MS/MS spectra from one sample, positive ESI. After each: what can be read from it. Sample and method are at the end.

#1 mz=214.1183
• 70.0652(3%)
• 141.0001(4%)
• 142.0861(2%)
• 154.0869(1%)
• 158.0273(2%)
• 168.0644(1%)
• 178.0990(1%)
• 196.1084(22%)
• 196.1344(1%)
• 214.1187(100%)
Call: Ion formula C9H16N3O3+; adduct and structure open. Estimated probability 0.98. RT 6.7 min.
Peak assignments: 70.0652 = C4H8N+; 142.0861 = C7H12NO2+ (C2H4N2O lost); 196.1084 = C9H14N3O2+ (H2O lost); 214.1187 = C9H16N3O3+ precursor

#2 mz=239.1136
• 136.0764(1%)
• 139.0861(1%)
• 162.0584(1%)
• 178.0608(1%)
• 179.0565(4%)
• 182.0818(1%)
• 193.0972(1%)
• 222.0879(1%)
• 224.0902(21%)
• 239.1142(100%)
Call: Tentative composition C10H15N4O3+. Another ion of the same compound would help confirm this. Estimated probability 0.59. RT 6.7 min.
Peak assignments: 139.0861 = C7H11N2O+; 178.0608 = C8H8N3O2+ (C2H7NO lost); 179.0565 = C7H7N4O2+ (C3H8O lost); 182.0818 = C9H12NO3+ (CH3N3 lost); 222.0879 = C10H12N3O3+ (NH3 lost); 224.0902 = C9H12N4O3+•; 239.1142 = C10H15N4O3+ precursor

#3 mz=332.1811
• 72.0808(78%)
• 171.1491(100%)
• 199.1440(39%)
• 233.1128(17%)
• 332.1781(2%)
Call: Likely formula C14H25N3O6 ([M+H]+, ion C14H26N3O6+). Class: Polypeptides. Estimated probability 1.00. RT 6.7 min.
Peak assignments: 72.0808 = C4H10N+; 171.1491 = C9H19N2O+; 199.1440 = C10H19N2O2+; 233.1128 = C9H17N2O5+ (C5H9NO lost); 332.1781 = C14H26N3O6+ precursor
Candidates for C14H25N3O6 [M+H]+, with the chance of each: Val-Val-Asp, CC(C)C(N)C(=O)NC(C(=O)NC(CC(=O)O)C(=O)O)C(C)C (0.48); something else (0.52)

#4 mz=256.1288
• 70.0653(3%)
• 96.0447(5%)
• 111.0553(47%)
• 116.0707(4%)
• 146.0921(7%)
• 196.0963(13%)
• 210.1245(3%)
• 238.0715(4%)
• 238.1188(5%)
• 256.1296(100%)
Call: Ion formula C11H18N3O4+; adduct and structure open. Estimated probability 0.99. RT 6.7 min.
Peak assignments: 70.0653 = C4H8N+; 96.0447 = C5H6NO+; 111.0553 = C5H7N2O+; 116.0707 = C5H10NO2+; 146.0921 = C5H12N3O2+; 196.0963 = C10H14NO3+ (CH4N2O lost); 210.1245 = C10H16N3O2+ (CH2O2 lost); 238.1188 = C11H16N3O3+ (H2O lost); 256.1296 = C11H18N3O4+ precursor

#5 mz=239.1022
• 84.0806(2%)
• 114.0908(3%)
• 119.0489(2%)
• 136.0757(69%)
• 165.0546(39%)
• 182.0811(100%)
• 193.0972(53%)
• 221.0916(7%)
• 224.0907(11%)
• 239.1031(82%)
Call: [M+H]+, C11H14N2O4, NCC(O)=NC(Cc1ccc(O)cc1)C(=O)O, Gly-Tyr [level 2]. Belongs to Organic acids and derivatives / Carboxylic acids and derivatives. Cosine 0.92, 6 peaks. RT 6.8 min.
Peak assignments: 119.0489 = C8H7O+; 136.0757 = C8H10NO+ tyrosine immonium; 165.0546 = C9H9O3+ (piece *C(Cc1ccc(O)cc1)C(=O)O); 182.0811 = C9H12NO3+ (C2H3NO lost); 193.0972 = C10H13N2O2+ (CH2O2 lost); 239.1031 = C11H15N2O4+ precursor

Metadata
Organism: Homo sapiens
Material: stool
Method: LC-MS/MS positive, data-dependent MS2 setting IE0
Extract: lyophilized
Treatment: vegan diet
Title: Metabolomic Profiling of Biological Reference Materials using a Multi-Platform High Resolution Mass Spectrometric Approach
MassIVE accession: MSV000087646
